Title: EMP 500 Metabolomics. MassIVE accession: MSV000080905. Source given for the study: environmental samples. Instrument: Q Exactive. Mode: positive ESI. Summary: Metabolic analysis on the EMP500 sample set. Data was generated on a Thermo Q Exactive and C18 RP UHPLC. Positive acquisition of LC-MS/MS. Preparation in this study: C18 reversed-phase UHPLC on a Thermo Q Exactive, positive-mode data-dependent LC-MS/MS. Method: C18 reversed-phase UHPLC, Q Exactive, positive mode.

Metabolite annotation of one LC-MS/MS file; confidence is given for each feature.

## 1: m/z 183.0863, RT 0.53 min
53.0028  36
55.0183  31
55.0547  44 "C4H7+"
56.9426  15
57.0339  131 "C3H5O+"
61.0288  123 "C2H5O2+"
69.0338  999 "C4H5O+"
70.0371  22
71.0494  58 "C4H7O+"
72.0810  34
72.9374  61
73.0287  27
80.0132  52
81.0336  46 "C5H5O+"
83.0492  230 "C5H7O+"
85.0285  224 "C4H5O2+ (C2H10O4 lost)"
87.0441  104 "C4H7O2+ (C2H8O4 lost)"
90.9477  40
91.0390  19
99.0440  187 "C5H7O2+ (CH8O4 lost)"
102.0911  14
103.0391  57 "C4H7O3+ (C2H8O3 lost)"
111.0441  150 "C6H7O2+ (H8O4 lost)"
113.0233  51 "C5H5O3+ (CH10O3 lost)"
113.9637  473
117.0548  21
129.0545  133 "C6H9O3+ (3 H2O lost)"
131.0339  173 "C5H7O4+ (CH8O2 lost)"
131.9742  227
133.0151  19
141.9587  99
142.0138  13
147.0652  97 "C6H11O4+ (2 H2O lost)"
156.0291  158
159.9691  102
165.0759  14
Best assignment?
Likely formula C6H14O6 ([M+H]+, ion C6H15O6+).
Possible structures for C6H14O6 [M+H]+ (probability): Mannitol, OCC(O)C(O)C(O)C(O)CO: 40%; none of these: 60%

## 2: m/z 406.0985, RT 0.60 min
84.0446  32
129.0546  42 "C6H9O3+"
179.0342  114 "C9H7O4+"
181.0134  43 "C8H5O5+"
195.0287  39
205.0135  33
207.0287  155 "C10H7O5+"
218.9932  50
221.0433  36
223.0239  265 "C10H7O6+"
233.0084  45
235.0232  335
237.0394  195 "C11H9O6+"
241.0353  52 "C10H9O7+"
242.0374  38
249.0409  38
251.0186  209
261.0019  118
263.0126  29
265.0342  999 "C12H9O7+"
266.0378  52
267.0489  104 "C12H11O7+"
269.0282  105 "C11H9O8+"
275.0561  33
279.0134  192 "C12H7O8+"
293.0294  317 "C13H9O8+"
295.0438  145 "C13H11O8+"
297.0245  53 "C12H9O9+"
311.0390  783 "C13H11O9+ (C2H9NO3 lost)"
312.0416  37
321.0232  297 "C14H9O9+ (CH11NO3 lost)"
325.0522  33
327.0685  48
339.0348  564 "C14H11O10+ (CH9NO2 lost)"
357.0449  34
371.0594  347 "C15H15O11+ (H2O + NH3 lost)"
What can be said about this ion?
Likely formula C15H16O12 ([M+NH4]+, ion C15H20NO12+).

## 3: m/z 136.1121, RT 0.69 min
56.9653  16
59.0495  32
63.0268  13
73.0286  21
91.0542  999 "C7H7+ (C2H7N lost)"
92.0575  43
133.0156  19
136.1121  242 "C9H14N+ precursor"
Best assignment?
The ion is C9H14N+.

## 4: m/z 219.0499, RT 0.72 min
53.0027  53 "C3HO+"
56.9652  115
71.0130  71 "C3H3O2+"
75.0443  197 "C3H7O2+"
82.0289  68
84.9597  27
85.0285  732 "C4H5O2+"
87.0441  74 "C4H7O2+"
99.0077  869 "C4H3O3+"
100.0113  18
103.0389  28
110.0237  52
111.0074  50 "C5H3O3+"
112.0395  17
113.0233  999 "C5H5O3+"
114.0260  16
117.0178  20
125.0234  331 "C6H5O3+ (C2H6O4 lost)"
126.0186  78
127.0026  544 "C5H3O4+ (C3H8O3 lost)"
131.0341  84 "C5H7O4+ (C3H4O3 lost)"
141.0181  258 "C6H5O4+ (C2H6O3 lost)"
142.0268  17
142.0496  55
145.0132  17
154.0137  19
154.0505  19
154.9316  110
154.9977  54
169.0133  69 "C7H5O5+ (CH6O2 lost)"
172.9421  436
173.0071  19
187.0241  48 "C7H7O6+ (CH4O lost)"
190.9531  476
195.9591  81
213.9699  67
Annotation?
Likely formula C8H10O7 ([M+H]+, ion C8H11O7+).

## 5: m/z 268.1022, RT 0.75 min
75.0443  219 "C3H7O2+"
85.0285  216 "C4H5O2+"
99.0077  234 "C4H3O3+"
101.0598  52 "C5H9O2+"
103.0389  198 "C4H7O3+"
110.0238  28
111.0079  29
113.0233  999 "C5H5O3+"
125.0233  238 "C6H5O3+"
127.0026  285 "C5H3O4+"
127.0313  56
127.0395  29
129.0549  37
131.0339  145 "C5H7O4+"
141.0182  246 "C6H5O4+"
142.0263  150 "C6H6O4+•"
142.0498  53
143.0343  46 "C6H7O4+"
145.0495  111 "C6H9O4+"
152.0567  65
154.9975  84
155.0339  41 "C7H7O4+"
157.0496  205 "C7H9O4+"
159.0289  284 "C6H7O5+"
169.0131  87 "C7H5O5+ (C2H13NO3 lost)"
173.0085  78 "C6H5O6+ (C3H13NO2 lost)"
173.0445  459 "C7H9O5+ (C2H9NO3 lost)"
183.0288  45 "C8H7O5+ (CH11NO3 lost)"
186.0396  80 "C7H8NO5+ (C2H10O3 lost)"
187.0237  582 "C7H7O6+ (C2H11NO2 lost)"
200.0486  83
201.0393  654 "C8H9O6+ (CH9NO2 lost)"
202.0428  31
205.0705  66 "C8H13O6+ (CH5NO2 lost)"
218.0659  48 "C8H12NO6+ (CH6O2 lost)"
219.0499  115 "C8H11O7+ (CH7NO lost)"
What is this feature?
Likely formula C9H14O8 ([M+NH4]+, ion C9H18NO8+).

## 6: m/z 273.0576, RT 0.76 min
84.9599  33
153.0159  308 "C5H6NaO4+"
155.0316  43 "C5H8NaO4+"
169.0471  37
179.0318  35
195.0290  17
204.9330  29
211.0578  79 "C8H12NaO5+ (CH2O3 lost)"
213.0369  15
214.9178  13
227.0527  113 "C8H12NaO6+ (CH2O2 lost)"
232.9279  80
241.0318  999 "C8H10NaO7+ (CH4O lost)"
242.0353  51
250.9391  42
255.0475  145 "C9H12NaO7+ (H2O lost)"
273.0579  255 "C9H14NaO8+ precursor"
Identity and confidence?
Likely formula C9H14O8 ([M+Na]+, ion C9H14NaO8+).

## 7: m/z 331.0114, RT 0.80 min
68.9976  66 "C3HO2+"
85.0287  16
86.0964  34
125.0228  22
136.0621  18
139.0389  312 "C7H7O3+"
149.0228  23
153.0187  22
163.0388  355 "C9H7O3+"
165.0547  265 "C9H9O3+"
167.0340  251 "C8H7O4+"
171.0281  18
181.0137  20
181.0492  86 "C9H9O4+"
191.0343  177 "C10H7O4+"
195.0288  63 "C9H7O5+"
200.1036  23
205.0488  155 "C11H9O4+"
209.0089  19
209.0441  137 "C10H9O5+"
209.0918  25
221.0089  18
223.0237  23
233.0444  716 "C12H9O5+ (H2O4S lost)"
234.0473  26
234.9881  17
239.0159  16
242.9951  16
245.0086  18
251.0549  999 "C12H11O6+ (SO3 lost)"
252.0583  36
275.0073  19
320.6785  16
331.0112  362 "C12H11O9S+ precursor"
Best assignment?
Likely formula C12H10O9S ([M+H]+, ion C12H11O9S+).
Possible structures for C12H10O9S [M+H]+ (probability): O=S(=O)(O)Oc1cc(O)c(-c2c(O)cc(O)cc2O)c(O)c1: 41%; O=S(=O)(O)Oc1cc(O)cc(O)c1-c1c(O)cc(O)cc1O (in silico): 8%; none of these: 51%

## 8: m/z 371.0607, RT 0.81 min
53.9917  23
57.0571  24
73.0287  37
87.0438  32
89.0597  262 "C4H9O2+"
91.0574  146
133.0857  157
145.0847  31
153.0184  43 "C7H5O4+"
179.0341  178 "C9H7O4+"
190.9970  36
195.0288  40
195.0801  42
205.0132  121
207.0284  194 "C10H7O5+"
221.0442  36
223.0233  242 "C10H7O6+"
225.0386  57 "C10H9O6+"
233.0087  63
235.0239  336 "C11H7O6+"
237.0402  206 "C11H9O6+"
249.0391  62 "C12H9O6+"
251.0176  280 "C11H7O7+"
252.0261  42
261.0029  140
265.0339  999 "C12H9O7+"
267.9714  32
269.0284  130 "C11H9O8+"
279.0135  171 "C12H7O8+ (C3H8O3 lost)"
283.0434  46 "C12H11O8+ (C3H4O3 lost)"
285.0086  46
293.0292  304 "C13H9O8+ (C2H6O3 lost)"
297.0233  36
311.0396  270 "C13H11O9+ (C2H4O2 lost)"
311.0703  40
321.0240  165 "C14H9O9+ (CH6O2 lost)"
Annotation?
The ion is C15H15O11+.

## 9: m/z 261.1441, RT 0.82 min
69.0702  40
84.0445  337 "C4H6NO+"
84.9598  17
86.0965  999 "C5H12N+"
87.0997  30
102.0550  12 "C4H8NO2+"
130.0499  153 "C5H8NO3+"
132.1019  632 "C6H14NO2+"
133.1060  20
170.1176  40 "C9H16NO2+ (C2H5NO3 lost)"
184.0607  19
198.1124  190 "C10H16NO3+ (CH5NO2 lost)"
199.1164  11
243.1333  17 "C11H19N2O4+ (H2O lost)"
244.1178  144 "C11H18NO5+ (NH3 lost)"
261.1475  128 "C11H21N2O5+ precursor"
What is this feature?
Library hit: gamma-Glutamylleucine; C11H20N2O5; [M+H]+; CC(C)CC(NC(=O)CCC(N)C(=O)O)C(=O)O. A positional isomer or stereoisomer could give the same spectrum.

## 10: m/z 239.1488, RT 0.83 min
56.9653  15
60.0813  20
68.9974  16
73.0289  65 "C3H5O2+"
84.9601  62
89.0597  999 "C4H9O2+"
102.0550  20
107.0709  27
113.0236  21
119.1106  14
125.0599  111 "C7H9O2+"
127.0050  14
129.0183  28
133.0650  23
133.0859  354 "C6H13O3+"
137.0465  61
137.0597  105 "C8H9O2+"
151.0966  15
177.1134  27
179.0699  106
180.0755  30
195.1227  113 "C8H19O5+ (C2H4O lost)"
207.0291  14
234.9628  29
239.1488  32 "C10H23O6+ precursor"
Annotation?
The ion is C10H23O6+. Class: Organooxygen compounds. Possibly formed in the source.

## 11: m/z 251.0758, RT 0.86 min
75.0442  328 "C3H7O2+"
82.0290  92
84.9598  107
85.0285  300 "C4H5O2+"
99.0076  380 "C4H3O3+"
103.0390  145 "C4H7O3+"
113.0233  999 "C5H5O3+"
125.0231  337 "C6H5O3+"
126.0188  41
127.0026  384 "C5H3O4+"
131.0339  108 "C5H7O4+"
136.0615  139
137.0457  219
139.0391  146 "C7H7O3+"
141.0185  199 "C6H5O4+"
142.0257  125 "C6H6O4+•"
142.0503  135
145.0497  91 "C6H9O4+"
146.0600  112
154.0134  48
157.0495  86 "C7H9O4+ (C2H6O4 lost)"
158.0443  31
159.0286  140 "C6H7O5+ (C3H8O3 lost)"
163.0392  201
165.0548  108
167.0337  97 "C8H7O4+ (CH8O4 lost)"
173.0079  36
173.0448  189 "C7H9O5+ (C2H6O3 lost)"
186.0398  52
187.0232  188 "C7H7O6+ (C2H8O2 lost)"
192.0290  30
201.0394  290 "C8H9O6+ (CH6O2 lost)"
204.9329  40
220.1193  40
232.9282  109
233.0444  213
What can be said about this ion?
Likely formula C9H14O8 ([M+H]+, ion C9H15O8+).

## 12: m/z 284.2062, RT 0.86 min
73.0286  110 "C3H5O2+"
76.9977  23
89.0597  999 "C4H9O2+"
94.9982  23
133.0858  514 "C6H13O3+"
151.0964  42 "C6H15O4+"
152.0317  30
154.0844  34
177.1119  55
177.9235  27
200.2253  30
207.0281  36
211.0258  32
239.1486  529 "C10H23O6+ (C2H7N lost)"
What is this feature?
Likely formula C12H26O6 ([M+NH4]+, ion C12H30NO6+). Class: Organooxygen compounds.
Possible structures for C12H26O6 [M+NH4]+ (probability): 3,6,9,12,15-Pentaoxaheptadecan-1-ol, CCOCCOCCOCCOCCOCCO: 54%; none of these: 46%

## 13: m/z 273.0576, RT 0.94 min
56.0532  14
70.9054  15
71.9364  14
84.9597  30
85.0288  16
102.9701  18
135.0421  29
153.0159  999 "C5H6NaO4+"
154.0190  20
158.9275  19
169.0473  286 "C6H10NaO4+"
176.9388  26
179.0318  95 "C7H8NaO4+ (C2H6O4 lost)"
183.0628  23
185.1873  15
204.0451  20
204.9324  63
211.0583  167 "C8H12NaO5+ (CH2O3 lost)"
213.0385  19
227.0525  385 "C8H12NaO6+ (CH2O2 lost)"
228.0554  16
232.9277  144
241.0320  495 "C8H10NaO7+ (CH4O lost)"
250.9384  82
255.0475  345 "C9H12NaO7+ (H2O lost)"
273.0581  489 "C9H14NaO8+ precursor"
Best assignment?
Likely formula C9H14O8 ([M+Na]+, ion C9H14NaO8+).

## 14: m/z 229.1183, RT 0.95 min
56.9653  16
70.0654  112 "C4H8N+"
72.0810  462 "C4H10N+"
84.0444  416 "C4H6NO+"
84.9597  10
85.0476  11
86.0965  686 "C5H12N+"
87.0999  10
105.0334  15
112.0758  13
114.0916  12
116.0706  999 "C5H10NO2+"
117.0742  14
118.0862  343 "C5H12NO2+"
138.0912  19
155.1174  20
183.1128  490 "C9H15N2O2+ (CH2O2 lost)"
184.1165  12
186.1495  10
200.9184  11
208.0112  12
211.1434  38
229.1175  53 "C10H17N2O4+ precursor"
What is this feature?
Likely formula C10H16N2O4 ([M+H]+, ion C10H17N2O4+).
Possible structures for C10H16N2O4 [M+H]+ (probability): Pyroglutamylvaline, CC(C)C(NC(=O)C1CCC(=O)N1)C(=O)O: 24%; Hydroxyprolyl-Proline, O=C(O)C1CCCN1C(=O)C1CC(O)CN1: 3%; CC(C)C(N)C(=O)N1C(=O)CCC1C(=O)O: 3%; none of these: 70%

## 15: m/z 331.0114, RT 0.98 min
68.9976  25
72.0813  22
86.0968  28
139.0389  249 "C7H7O3+"
149.0240  20
153.0190  23
163.0388  309 "C9H7O3+"
165.0547  270 "C9H9O3+"
167.0340  209 "C8H7O4+"
169.0500  19
181.0136  42 "C8H5O5+"
181.0500  94 "C9H9O4+"
191.0339  125 "C10H7O4+"
193.0145  21
195.0293  103 "C9H7O5+"
205.0505  117 "C11H9O4+"
209.0445  137 "C10H9O5+"
223.0241  20
233.0443  650 "C12H9O5+ (H2O4S lost)"
234.0478  23
234.9883  28
239.0196  22
251.0547  999 "C12H11O6+ (SO3 lost)"
251.0801  37
252.0591  35
275.0066  19
331.0116  280 "C12H11O9S+ precursor"
What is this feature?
Likely formula C12H10O9S ([M+H]+, ion C12H11O9S+).
Possible structures for C12H10O9S [M+H]+ (probability): O=S(=O)(O)Oc1cc(O)c(-c2c(O)cc(O)cc2O)c(O)c1: 41%; O=S(=O)(O)Oc1cc(O)cc(O)c1-c1c(O)cc(O)cc1O (in silico): 8%; none of these: 51%

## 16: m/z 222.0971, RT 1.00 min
57.0701  41 "C4H9+"
58.0655  96
73.0287  402 "C3H5O2+"
75.0441  89 "C3H7O2+"
84.9597  114
85.0285  198 "C4H5O2+"
85.0650  47 "C5H9O+"
89.0596  224 "C4H9O2+"
113.0234  999 "C5H5O3+"
119.0492  104
126.9126  49
135.0432  54
137.0459  654
163.0390  96
173.0448  268 "C7H9O5+ (CH7NO lost)"
178.1216  81
Identity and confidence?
Likely formula C8H12O6 ([M+NH4]+, ion C8H16NO6+).

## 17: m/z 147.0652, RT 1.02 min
55.0183  70 "C3H3O+ (C3H8O3 lost)"
55.0547  76 "C4H7+ (C2H4O4 lost)"
56.9652  42
57.0339  164 "C3H5O+ (C3H6O3 lost)"
61.0290  142 "C2H5O2+ (C4H6O2 lost)"
69.0338  992 "C4H5O+ (C2H6O3 lost)"
70.0371  26
71.0494  200 "C4H7O+ (C2H4O3 lost)"
73.0287  77 "C3H5O2+ (C3H6O2 lost)"
81.0336  42 "C5H5O+ (CH6O3 lost)"
83.0493  391 "C5H7O+ (CH2O2 + H2O lost)"
84.0445  734
84.9599  87
85.0284  478 "C4H5O2+ (C2H6O2 lost)"
86.0601  23
87.0441  136 "C4H7O2+ (C2H4O2 lost)"
88.9526  349
97.0078  38
99.0439  101 "C5H7O2+ (CH4O2 lost)"
101.0598  29
102.0548  205
103.0389  417 "C4H7O3+ (C2H4O lost)"
106.9631  109
110.0602  24
111.0442  241 "C6H7O2+ (2 H2O lost)"
119.0865  23
122.0195  91
123.9647  119
124.0150  471
124.9739  25
128.0196  69
128.0704  25
129.0547  82 "C6H9O3+ (H2O lost)"
130.0500  236
142.0250  25
147.0651  999 "C6H11O4+ precursor"
Best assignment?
The ion is C6H11O4+.

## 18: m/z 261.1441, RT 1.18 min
84.0445  345 "C4H6NO+"
84.9599  41
86.0601  11 "C4H8NO+"
86.0965  999 "C5H12N+"
87.1000  28
102.0549  11 "C4H8NO2+"
112.0396  12
113.0233  10
124.0760  12
125.0477  10
130.0500  170 "C5H8NO3+"
132.1019  659 "C6H14NO2+"
133.1054  29
140.0711  11
142.0499  30 "C6H8NO3+"
166.0499  15
169.0864  26 "C9H13O3+ (C2H8N2O2 lost)"
184.0606  130
185.0643  41
187.0905  10
198.1122  159 "C10H16NO3+ (CH5NO2 lost)"
237.9083  17
244.1178  164 "C11H18NO5+ (NH3 lost)"
261.1439  138 "C11H21N2O5+ precursor"
Identity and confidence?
C11H20N2O5, seen as [M+H]+. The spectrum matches gamma-Glutamylleucine, CC(C)CC(NC(=O)CCC(N)C(=O)O)C(=O)O (MSI level 2). A positional isomer or stereoisomer could give the same spectrum.
